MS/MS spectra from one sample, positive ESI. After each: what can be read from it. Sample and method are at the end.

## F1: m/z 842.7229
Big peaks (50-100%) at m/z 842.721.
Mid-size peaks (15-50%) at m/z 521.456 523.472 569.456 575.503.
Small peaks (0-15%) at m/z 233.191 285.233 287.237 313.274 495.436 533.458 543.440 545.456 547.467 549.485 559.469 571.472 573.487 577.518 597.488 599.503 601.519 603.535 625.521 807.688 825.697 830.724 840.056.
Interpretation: Composition C53H96NO6+; not identified further. tR 591 s.
Peak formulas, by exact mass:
  842.721 = precursor
  825.697 = C53H93O6+
  807.688 = C53H91O5+
  603.535 = C39H71O4+
  601.519 = C39H69O4+
  599.503 = C39H67O4+
  597.488 = C39H65O4+
  577.518 = C37H69O4+
  575.503 = C37H67O4+
  573.487 = C37H65O4+
  571.472 = C37H63O4+
  569.456 = C37H61O4+
  545.456 = C35H61O4+
  543.440 = C35H59O4+
  523.472 = C33H63O4+
  521.456 = C33H61O4+
  313.274 = C19H37O3+
  233.191 = C16H25O+

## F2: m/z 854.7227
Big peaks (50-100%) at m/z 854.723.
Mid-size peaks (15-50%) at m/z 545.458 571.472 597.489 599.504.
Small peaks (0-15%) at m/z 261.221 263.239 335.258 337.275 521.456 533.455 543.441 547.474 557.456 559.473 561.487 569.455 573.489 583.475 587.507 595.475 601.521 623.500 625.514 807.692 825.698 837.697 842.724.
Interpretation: triacylglycerol; TG 51:6; C54H92O6; [M+NH4]+. tR 580 s.
Peak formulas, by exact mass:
  854.723 = precursor
  837.697 = C54H93O6+
  825.698 = C53H93O6+
  601.521 = C39H69O4+
  599.504 = C39H67O4+
  597.489 = C39H65O4+
  595.475 = C39H63O4+
  583.475 = C38H63O4+
  573.489 = C37H65O4+
  571.472 = C37H63O4+
  569.455 = C37H61O4+
  561.487 = C36H65O4+
  559.473 = C36H63O4+
  557.456 = C36H61O4+
  547.474 = C35H63O4+
  545.458 = C35H61O4+
  543.441 = C35H59O4+
  533.455 = C34H61O4+
  521.456 = C33H61O4+
  337.275 = C21H37O3+
  261.221 = C18H29O+

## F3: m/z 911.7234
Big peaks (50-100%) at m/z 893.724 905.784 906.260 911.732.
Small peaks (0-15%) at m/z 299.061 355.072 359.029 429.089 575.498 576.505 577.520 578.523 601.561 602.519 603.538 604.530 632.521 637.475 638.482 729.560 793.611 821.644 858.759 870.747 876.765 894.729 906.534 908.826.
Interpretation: Unassigned. tR 561 s.

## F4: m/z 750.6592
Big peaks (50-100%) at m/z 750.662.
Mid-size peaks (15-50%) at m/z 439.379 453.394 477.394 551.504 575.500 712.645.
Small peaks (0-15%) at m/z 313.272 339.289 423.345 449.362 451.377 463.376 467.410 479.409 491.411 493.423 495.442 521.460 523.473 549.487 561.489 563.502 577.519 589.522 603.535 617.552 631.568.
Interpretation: Composition C46H88NO6+; not identified further. Likely class: Glycerolipids. tR 565 s.
Peak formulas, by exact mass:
  750.662 = precursor
  712.645 = C43H86NO6+
  631.568 = C41H75O4+
  617.552 = C40H73O4+
  603.535 = C39H71O4+
  589.522 = C38H69O4+
  577.519 = C37H69O4+
  563.502 = C36H67O4+
  561.489 = C36H65O4+
  551.504 = C35H67O4+
  549.487 = C35H65O4+
  523.473 = C33H63O4+
  495.442 = C31H59O4+
  491.411 = C31H55O4+
  479.409 = C30H55O4+
  477.394 = C30H53O4+
  467.410 = C29H55O4+
  463.376 = C29H51O4+
  453.394 = C28H53O4+
  451.377 = C28H51O4+
  449.362 = C28H49O4+
  439.379 = C27H51O4+
  423.345 = C26H47O4+
  339.289 = C21H39O3+

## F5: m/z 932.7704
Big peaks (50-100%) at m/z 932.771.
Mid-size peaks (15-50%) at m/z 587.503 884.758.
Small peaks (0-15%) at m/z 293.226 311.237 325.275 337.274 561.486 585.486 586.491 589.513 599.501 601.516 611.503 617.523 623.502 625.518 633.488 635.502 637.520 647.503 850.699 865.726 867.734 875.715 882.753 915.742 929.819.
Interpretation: [M+NH4]+ of TG 57:9, C60H98O6 (rule-based lipid annotation). tR 596 s.
Peak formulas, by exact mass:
  932.771 = precursor
  915.742 = C60H99O6+
  882.753 = C56H100NO6+
  875.715 = C57H95O6+
  865.726 = C56H97O6+
  647.503 = C43H67O4+
  635.502 = C42H67O4+
  623.502 = C41H67O4+
  611.503 = C40H67O4+
  587.503 = C38H67O4+
  585.486 = C38H65O4+
  337.274 = C21H37O3+
  311.237 = C22H31O+

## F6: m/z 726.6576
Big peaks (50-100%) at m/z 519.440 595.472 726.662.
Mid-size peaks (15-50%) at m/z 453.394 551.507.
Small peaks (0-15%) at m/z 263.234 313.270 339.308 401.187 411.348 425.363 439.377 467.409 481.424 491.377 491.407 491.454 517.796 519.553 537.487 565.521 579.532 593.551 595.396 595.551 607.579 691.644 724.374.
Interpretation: [M+NH4]+ of TG 41:0, C44H84O6 (rule-based lipid annotation). tR 577 s.
Peak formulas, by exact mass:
  726.662 = precursor
  565.521 = C36H69O4+
  537.487 = C34H65O4+
  467.409 = C29H55O4+
  453.394 = C28H53O4+
  439.377 = C27H51O4+
  425.363 = C26H49O4+

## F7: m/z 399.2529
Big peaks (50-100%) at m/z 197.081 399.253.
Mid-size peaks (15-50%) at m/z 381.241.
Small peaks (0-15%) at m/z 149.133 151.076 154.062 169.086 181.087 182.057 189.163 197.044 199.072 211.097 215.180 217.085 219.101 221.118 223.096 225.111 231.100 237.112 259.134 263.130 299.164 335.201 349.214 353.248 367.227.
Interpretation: Composition C25H35O4+; not identified further. tR 567 s.
Peak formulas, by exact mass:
  399.253 = precursor
  381.241 = C25H33O3+
  367.227 = C24H31O3+
  353.248 = C24H33O2+
  299.164 = C19H23O3+
  237.112 = C13H17O4+
  219.101 = C13H15O3+
  211.097 = C11H15O4+
  197.081 = C10H13O4+
  182.057 = C9H10O4+•
  181.087 = C10H13O3+
  169.086 = C9H13O3+
  154.062 = C8H10O3+•
  151.076 = C9H11O2+
  149.133 = C11H17+

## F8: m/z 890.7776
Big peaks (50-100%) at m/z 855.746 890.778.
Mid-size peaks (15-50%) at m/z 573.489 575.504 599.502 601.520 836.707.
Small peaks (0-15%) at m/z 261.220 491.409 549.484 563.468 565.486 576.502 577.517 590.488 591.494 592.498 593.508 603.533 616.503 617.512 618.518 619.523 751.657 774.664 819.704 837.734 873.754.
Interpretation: Likely formula C55H100O7 ([M+NH4]+, ion C55H104NO7+). tR 553 s.
Peak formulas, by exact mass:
  890.778 = precursor
  873.754 = C55H101O7+
  855.746 = C55H99O6+
  837.734 = C55H97O5+
  774.664 = C48H88NO6+
  617.512 = C39H69O5+
  603.533 = C39H71O4+
  601.520 = C39H69O4+
  577.517 = C37H69O4+
  575.504 = C37H67O4+
  573.489 = C37H65O4+
  563.468 = C35H63O5+

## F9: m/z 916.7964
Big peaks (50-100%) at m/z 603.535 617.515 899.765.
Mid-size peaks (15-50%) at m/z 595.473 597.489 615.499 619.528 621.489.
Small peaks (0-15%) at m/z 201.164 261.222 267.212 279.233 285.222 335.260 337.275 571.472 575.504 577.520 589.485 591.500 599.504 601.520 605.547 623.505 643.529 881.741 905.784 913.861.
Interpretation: Likely formula C57H102O7 ([M+NH4]+, ion C57H106NO7+). Likely class: Glycerolipids. tR 574 s.
Peak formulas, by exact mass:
  619.528 = C39H71O5+
  617.515 = C39H69O5+
  615.499 = C39H67O5+
  603.535 = C39H71O4+
  601.520 = C39H69O4+
  337.275 = C21H37O3+
  279.233 = C18H31O2+

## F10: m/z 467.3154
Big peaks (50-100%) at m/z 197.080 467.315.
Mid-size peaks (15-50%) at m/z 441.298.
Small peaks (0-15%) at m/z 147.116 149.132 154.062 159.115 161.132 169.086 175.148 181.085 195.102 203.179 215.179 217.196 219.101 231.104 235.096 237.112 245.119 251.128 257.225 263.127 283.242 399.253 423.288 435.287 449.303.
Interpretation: Tentative composition C30H43O4+. tR 567 s.
Peak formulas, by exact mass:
  467.315 = precursor
  449.303 = C30H41O3+
  441.298 = C28H41O4+
  423.288 = C28H39O3+
  399.253 = C25H35O4+
  263.127 = C15H19O4+
  251.128 = C14H19O4+
  237.112 = C13H17O4+
  217.196 = C16H25+
  197.080 = C10H13O4+
  195.102 = C11H15O3+
  181.085 = C10H13O3+
  161.132 = C12H17+
  149.132 = C11H17+
  147.116 = C11H15+

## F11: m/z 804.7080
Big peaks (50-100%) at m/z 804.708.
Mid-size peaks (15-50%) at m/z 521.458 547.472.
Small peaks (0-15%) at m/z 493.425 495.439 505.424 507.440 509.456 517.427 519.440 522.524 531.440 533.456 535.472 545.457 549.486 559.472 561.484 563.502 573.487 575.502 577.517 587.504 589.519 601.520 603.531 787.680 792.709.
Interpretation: Composition C50H94NO6+; not identified further. Likely class: Glycerolipids. tR 585 s.
Peak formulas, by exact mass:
  804.708 = precursor
  787.680 = C50H91O6+
  601.520 = C39H69O4+
  589.519 = C38H69O4+
  587.504 = C38H67O4+
  577.517 = C37H69O4+
  575.502 = C37H67O4+
  573.487 = C37H65O4+
  559.472 = C36H63O4+
  549.486 = C35H65O4+
  547.472 = C35H63O4+
  545.457 = C35H61O4+
  535.472 = C34H63O4+
  533.456 = C34H61O4+
  531.440 = C34H59O4+
  522.524 = C34H68NO2+
  521.458 = C33H61O4+
  519.440 = C33H59O4+
  517.427 = C33H57O4+
  509.456 = C32H61O4+
  507.440 = C32H59O4+
  505.424 = C32H57O4+
  495.439 = C31H59O4+
  493.425 = C31H57O4+

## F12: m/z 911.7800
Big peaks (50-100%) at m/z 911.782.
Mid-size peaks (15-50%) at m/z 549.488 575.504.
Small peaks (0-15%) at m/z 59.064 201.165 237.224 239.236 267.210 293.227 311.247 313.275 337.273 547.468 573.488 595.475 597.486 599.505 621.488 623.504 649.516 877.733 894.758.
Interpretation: Composition C57H103N2O6+; not identified further. Another ion of the same compound would help confirm this. tR 599 s.
Peak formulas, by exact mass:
  911.782 = precursor
  894.758 = C57H100NO6+
  649.516 = C38H69N2O6+
  623.504 = C41H67O4+
  595.475 = C39H63O4+
  575.504 = C37H67O4+
  573.488 = C37H65O4+
  549.488 = C35H65O4+
  313.275 = C19H37O3+

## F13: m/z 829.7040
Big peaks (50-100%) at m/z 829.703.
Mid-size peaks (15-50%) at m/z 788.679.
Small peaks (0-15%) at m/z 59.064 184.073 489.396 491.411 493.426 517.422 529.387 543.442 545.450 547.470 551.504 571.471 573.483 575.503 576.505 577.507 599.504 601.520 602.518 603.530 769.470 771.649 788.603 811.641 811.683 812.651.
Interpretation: Composition C51H93N2O6+; not identified further. Another ion of the same compound would help confirm this. tR 563 s.
Peak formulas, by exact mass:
  829.703 = precursor
  788.679 = C49H90NO6+
  771.649 = C49H87O6+
  603.530 = C34H71N2O6+
  601.520 = C39H69O4+
  599.504 = C39H67O4+
  573.483 = C32H65N2O6+
  545.450 = C30H61N2O6+
  517.422 = C28H57N2O6+
  493.426 = C31H57O4+
  491.411 = C31H55O4+
  489.396 = C31H53O4+
  184.073 = C9H12O4+•

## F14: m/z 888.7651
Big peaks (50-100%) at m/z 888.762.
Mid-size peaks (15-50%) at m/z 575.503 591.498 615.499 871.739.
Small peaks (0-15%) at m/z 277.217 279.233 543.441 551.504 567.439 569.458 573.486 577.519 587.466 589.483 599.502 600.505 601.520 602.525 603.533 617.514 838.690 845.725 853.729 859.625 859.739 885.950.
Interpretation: Likely formula C55H98O7 ([M+NH4]+, ion C55H102NO7+). Likely class: Glycerolipids. tR 561 s.
Peak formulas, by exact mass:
  888.762 = precursor
  871.739 = C55H99O7+
  859.739 = C54H99O7+
  853.729 = C55H97O6+
  845.725 = C53H97O7+
  617.514 = C39H69O5+
  615.499 = C39H67O5+
  603.533 = C39H71O4+
  601.520 = C39H69O4+
  591.498 = C37H67O5+
  589.483 = C37H65O5+
  577.519 = C37H69O4+
  575.503 = C37H67O4+
  573.486 = C37H65O4+

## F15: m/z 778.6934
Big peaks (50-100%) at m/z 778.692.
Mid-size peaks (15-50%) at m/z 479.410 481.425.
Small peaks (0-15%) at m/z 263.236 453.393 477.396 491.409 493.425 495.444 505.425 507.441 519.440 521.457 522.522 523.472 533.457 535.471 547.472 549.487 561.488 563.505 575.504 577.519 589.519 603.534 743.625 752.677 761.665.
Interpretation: Composition C48H92NO6+; not identified further. Likely class: Glycerolipids. tR 580 s.
Peak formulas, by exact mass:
  778.692 = precursor
  761.665 = C48H89O6+
  752.677 = C46H90NO6+
  603.534 = C39H71O4+
  589.519 = C38H69O4+
  577.519 = C37H69O4+
  575.504 = C37H67O4+
  563.505 = C36H67O4+
  561.488 = C36H65O4+
  549.487 = C35H65O4+
  547.472 = C35H63O4+
  535.471 = C34H63O4+
  533.457 = C34H61O4+
  523.472 = C33H63O4+
  521.457 = C33H61O4+
  519.440 = C33H59O4+
  507.441 = C32H59O4+
  505.425 = C32H57O4+
  493.425 = C31H57O4+
  491.409 = C31H55O4+
  481.425 = C30H57O4+
  479.410 = C30H55O4+
  477.396 = C30H53O4+
  453.393 = C28H53O4+
  263.236 = C18H31O+

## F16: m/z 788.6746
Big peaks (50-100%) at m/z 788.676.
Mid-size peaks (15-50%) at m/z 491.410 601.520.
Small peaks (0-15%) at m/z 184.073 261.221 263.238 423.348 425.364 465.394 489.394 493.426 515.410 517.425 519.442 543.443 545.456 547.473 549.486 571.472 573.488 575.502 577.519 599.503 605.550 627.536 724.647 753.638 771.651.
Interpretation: Composition C49H90NO6+; not identified further. Likely class: Glycerolipids. tR 562 s.
Peak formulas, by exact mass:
  788.676 = precursor
  771.651 = C49H87O6+
  753.638 = C49H85O5+
  724.647 = C44H86NO6+
  627.536 = C41H71O4+
  605.550 = C39H73O4+
  601.520 = C39H69O4+
  599.503 = C39H67O4+
  577.519 = C37H69O4+
  575.502 = C37H67O4+
  573.488 = C37H65O4+
  571.472 = C37H63O4+
  549.486 = C35H65O4+
  547.473 = C35H63O4+
  545.456 = C35H61O4+
  543.443 = C35H59O4+
  519.442 = C33H59O4+
  517.425 = C33H57O4+
  515.410 = C33H55O4+
  493.426 = C31H57O4+
  491.410 = C31H55O4+
  489.394 = C31H53O4+
  465.394 = C29H53O4+
  425.364 = C26H49O4+
  423.348 = C26H47O4+
  263.238 = C18H31O+
  261.221 = C18H29O+

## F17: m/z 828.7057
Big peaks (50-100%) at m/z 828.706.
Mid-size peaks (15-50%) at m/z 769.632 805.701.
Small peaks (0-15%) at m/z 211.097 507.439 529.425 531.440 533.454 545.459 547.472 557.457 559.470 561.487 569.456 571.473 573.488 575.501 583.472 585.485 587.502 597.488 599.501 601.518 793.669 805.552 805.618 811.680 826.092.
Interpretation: triacylglycerol; TG 49:5; C52H90O6; [M+NH4]+. tR 575 s.
Peak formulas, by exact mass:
  828.706 = precursor
  811.680 = C52H91O6+
  769.632 = C49H85O6+
  601.518 = C39H69O4+
  599.501 = C39H67O4+
  597.488 = C39H65O4+
  583.472 = C38H63O4+
  573.488 = C37H65O4+
  571.473 = C37H63O4+
  569.456 = C37H61O4+
  561.487 = C36H65O4+
  559.470 = C36H63O4+
  557.457 = C36H61O4+
  547.472 = C35H63O4+
  545.459 = C35H61O4+
  533.454 = C34H61O4+
  531.440 = C34H59O4+
  529.425 = C34H57O4+

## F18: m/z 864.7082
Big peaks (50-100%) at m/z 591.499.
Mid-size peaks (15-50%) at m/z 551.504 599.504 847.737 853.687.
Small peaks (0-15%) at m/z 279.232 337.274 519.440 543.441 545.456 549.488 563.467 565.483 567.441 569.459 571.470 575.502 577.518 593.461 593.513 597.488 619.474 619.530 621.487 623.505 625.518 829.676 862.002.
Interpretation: Tentative composition C55H94NO6+. tR 566 s.
Peak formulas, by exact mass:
  599.504 = C39H67O4+
  597.488 = C39H65O4+
  593.513 = C37H69O5+
  591.499 = C37H67O5+
  577.518 = C37H69O4+
  569.459 = C37H61O4+
  567.441 = C37H59O4+
  565.483 = C35H65O5+
  551.504 = C35H67O4+
  549.488 = C35H65O4+
  545.456 = C35H61O4+
  543.441 = C35H59O4+
  519.440 = C33H59O4+

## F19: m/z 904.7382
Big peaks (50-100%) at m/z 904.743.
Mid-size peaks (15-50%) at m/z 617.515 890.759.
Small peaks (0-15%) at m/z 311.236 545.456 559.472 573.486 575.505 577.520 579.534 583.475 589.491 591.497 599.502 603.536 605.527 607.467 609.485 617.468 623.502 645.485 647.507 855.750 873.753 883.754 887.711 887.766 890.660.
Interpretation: triacylglycerol; TG 55:9; C58H94O6; [M+NH4]+. Sum composition; the individual chains are not resolved. tR 583 s.
Peak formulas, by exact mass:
  904.743 = precursor
  887.711 = C58H95O6+
  647.507 = C43H67O4+
  645.485 = C43H65O4+
  623.502 = C41H67O4+
  617.515 = C39H69O5+
  605.527 = C42H69O2+
  603.536 = C39H71O4+
  599.502 = C39H67O4+
  591.497 = C37H67O5+
  579.534 = C37H71O4+
  577.520 = C37H69O4+
  575.505 = C37H67O4+
  573.486 = C37H65O4+
  559.472 = C36H63O4+
  545.456 = C35H61O4+

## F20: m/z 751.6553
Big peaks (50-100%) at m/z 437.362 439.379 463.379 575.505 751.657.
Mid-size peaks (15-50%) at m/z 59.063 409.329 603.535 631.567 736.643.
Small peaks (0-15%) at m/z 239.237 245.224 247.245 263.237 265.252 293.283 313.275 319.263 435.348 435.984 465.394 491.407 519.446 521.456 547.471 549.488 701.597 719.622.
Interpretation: Composition C45H87N2O6+; not identified further. Another ion of the same compound would help confirm this. tR 553 s.
Peak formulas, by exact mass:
  751.657 = precursor
  631.567 = C41H75O4+
  603.535 = C39H71O4+
  575.505 = C37H67O4+
  549.488 = C35H65O4+
  491.407 = C26H55N2O6+
  465.394 = C29H53O4+
  463.379 = C29H51O4+
  439.379 = C27H51O4+
  437.362 = C27H49O4+
  263.237 = C18H31O+

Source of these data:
Organism: Rattus norvegicus
Preparation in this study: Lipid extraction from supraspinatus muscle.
Run details: setting: right shoulder; time: 60 days after surgery; material: supraspinatus muscle; health: rotator cuff tear
Project: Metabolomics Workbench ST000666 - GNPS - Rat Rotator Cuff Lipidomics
Keywords: Metabolomics Workbench, ST000666, MS analysis
